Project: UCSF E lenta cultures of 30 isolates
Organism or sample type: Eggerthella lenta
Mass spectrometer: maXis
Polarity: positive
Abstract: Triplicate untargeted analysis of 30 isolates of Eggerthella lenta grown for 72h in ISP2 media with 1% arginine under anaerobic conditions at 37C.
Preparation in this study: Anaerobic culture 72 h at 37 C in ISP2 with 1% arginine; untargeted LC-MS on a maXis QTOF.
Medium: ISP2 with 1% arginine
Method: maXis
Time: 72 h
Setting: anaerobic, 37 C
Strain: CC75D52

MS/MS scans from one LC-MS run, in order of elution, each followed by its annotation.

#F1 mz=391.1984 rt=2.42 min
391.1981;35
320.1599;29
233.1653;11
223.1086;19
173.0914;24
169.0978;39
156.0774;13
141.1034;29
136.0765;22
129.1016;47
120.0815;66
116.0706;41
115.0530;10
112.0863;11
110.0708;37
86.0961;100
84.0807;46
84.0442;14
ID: Ion C19H27N4O5+, likely [M+H]+ of C19H26N4O5; structure open. Confidence 0.92.
Peak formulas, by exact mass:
84.0442 C4H6NO+
84.0807 C5H10N+
86.0961 C5H12N+
110.0708 C5H8N3+
112.0863 C5H10N3+
116.0706 C5H10NO2+
120.0815 C8H10N+
129.1016 C6H13N2O+
136.0765 C8H10NO+
141.1034 C7H13N2O+
156.0774 C6H10N3O2+
169.0978 C8H13N2O2+
173.0914 C7H13N2O3+
223.1086 C11H15N2O3+
233.1653 C14H21N2O+
320.1599 C16H22N3O4+ loss of C3H5NO
391.1981 C19H27N4O5+ (precursor)

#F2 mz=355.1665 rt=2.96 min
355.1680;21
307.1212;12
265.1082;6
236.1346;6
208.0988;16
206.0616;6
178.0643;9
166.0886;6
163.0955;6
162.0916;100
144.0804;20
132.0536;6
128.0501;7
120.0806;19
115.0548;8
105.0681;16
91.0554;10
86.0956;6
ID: Ion C20H23N2O4+, likely [M+H]+ of C20H22N2O4; structure open. Confidence 0.91.
Structure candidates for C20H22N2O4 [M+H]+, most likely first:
CC(=O)NC(Cc1ccccc1)C(=O)NC(Cc1ccccc1)C(=O)O (0.14)
CC(=NC(Cc1ccccc1)C(=O)O)NC(Cc1ccccc1)C(=O)O (0.06)
other (0.80)
Peak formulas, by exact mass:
86.0956 C5H12N+
91.0554 C7H7+
115.0548 C9H7+
120.0806 C8H10N+
128.0501 C9H6N+
144.0804 C10H10N+
162.0916 C10H12NO+
178.0643 C13H8N+
206.0616 C14H8NO+
208.0988 C14H12N2+•
307.1212 C19H17NO3+•
355.1680 C20H23N2O4+ (precursor)

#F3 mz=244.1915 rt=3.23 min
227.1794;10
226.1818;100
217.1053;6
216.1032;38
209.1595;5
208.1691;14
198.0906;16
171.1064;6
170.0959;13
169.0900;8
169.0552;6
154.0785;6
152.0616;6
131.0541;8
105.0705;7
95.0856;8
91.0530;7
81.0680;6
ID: Ion C13H26NO3+, likely [M+H]+ of C13H25NO3; structure open. Confidence 0.91.
Peak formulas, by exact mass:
95.0856 C7H11+
105.0705 C8H9+
208.1691 C13H22NO+ loss of 2 H2O
226.1818 C13H24NO2+ loss of H2O

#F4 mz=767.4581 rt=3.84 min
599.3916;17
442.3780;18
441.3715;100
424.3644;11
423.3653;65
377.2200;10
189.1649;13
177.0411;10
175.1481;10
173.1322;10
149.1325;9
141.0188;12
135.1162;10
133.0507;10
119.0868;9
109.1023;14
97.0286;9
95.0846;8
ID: The ion is C41H67O13+. Confidence 0.98.
Peak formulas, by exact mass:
97.0286 C5H5O2+
109.1023 C8H13+
133.0507 C5H9O4+
135.1162 C10H15+
141.0188 C6H5O4+
149.1325 C11H17+
173.1322 C13H17+
175.1481 C13H19+
189.1649 C14H21+
377.2200 C18H33O8+
423.3653 C30H47O+
441.3715 C30H49O2+
599.3916 C36H55O7+

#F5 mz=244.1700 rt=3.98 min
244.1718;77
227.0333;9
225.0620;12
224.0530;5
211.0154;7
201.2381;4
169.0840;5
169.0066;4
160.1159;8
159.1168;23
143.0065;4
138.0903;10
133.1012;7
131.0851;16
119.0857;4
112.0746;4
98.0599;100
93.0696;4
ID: The ion is C16H22NO+. Confidence 0.98.
Peak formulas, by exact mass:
98.0599 C5H8NO+
131.0851 C10H11+
133.1012 C10H13+
159.1168 C12H15+ loss of C4H7NO
244.1718 C16H22NO+ (precursor)

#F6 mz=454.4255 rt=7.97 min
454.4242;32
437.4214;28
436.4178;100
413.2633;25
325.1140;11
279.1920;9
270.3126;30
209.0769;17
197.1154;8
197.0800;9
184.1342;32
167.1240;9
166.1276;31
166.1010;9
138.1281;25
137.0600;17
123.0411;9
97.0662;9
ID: The ion is C28H56NO3+. Confidence 0.93.
Peak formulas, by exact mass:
137.0600 C8H9O2+
138.1281 C9H16N+
184.1342 C10H18NO2+
436.4178 C28H54NO2+ loss of H2O
454.4242 C28H56NO3+ (precursor)
